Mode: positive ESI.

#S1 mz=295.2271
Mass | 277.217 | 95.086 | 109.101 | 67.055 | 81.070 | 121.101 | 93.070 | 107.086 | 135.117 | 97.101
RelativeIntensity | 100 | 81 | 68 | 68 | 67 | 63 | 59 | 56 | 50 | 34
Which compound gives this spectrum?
The ion is C18H31O3+. Elutes at 593 s.
Peak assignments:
- 67.055 = C5H7+
- 81.070 = C6H9+
- 93.070 = C7H9+
- 95.086 = C7H11+
- 97.101 = C7H13+
- 107.086 = C8H11+
- 109.101 = C8H13+
- 121.101 = C9H13+
- 135.117 = C10H15+
- 277.217 = C18H29O2+ loss of H2O

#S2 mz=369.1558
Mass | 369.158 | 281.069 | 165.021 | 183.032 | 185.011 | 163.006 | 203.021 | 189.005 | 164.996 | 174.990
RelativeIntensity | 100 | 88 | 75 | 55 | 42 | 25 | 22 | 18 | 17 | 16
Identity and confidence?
No confident match or formula. Elutes at 594 s.

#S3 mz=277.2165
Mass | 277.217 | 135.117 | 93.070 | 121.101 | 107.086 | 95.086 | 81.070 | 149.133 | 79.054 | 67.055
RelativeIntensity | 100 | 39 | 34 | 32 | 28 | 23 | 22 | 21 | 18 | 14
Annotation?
The ion is C18H29O2+. Elutes at 595 s.
Peak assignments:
- 67.055 = C5H7+
- 79.054 = C6H7+
- 81.070 = C6H9+
- 93.070 = C7H9+
- 95.086 = C7H11+
- 107.086 = C8H11+
- 121.101 = C9H13+
- 135.117 = C10H15+
- 149.133 = C11H17+
- 277.217 = C18H29O2+ precursor

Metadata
Mass spectrometer: Q Exactive
Study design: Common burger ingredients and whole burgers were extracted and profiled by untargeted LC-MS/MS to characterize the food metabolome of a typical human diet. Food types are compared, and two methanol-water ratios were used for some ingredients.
Material: Lettuce
Method: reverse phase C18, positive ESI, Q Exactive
Extract: methanol-water 4:1
Project: Burger ingredients common human diet
Keywords: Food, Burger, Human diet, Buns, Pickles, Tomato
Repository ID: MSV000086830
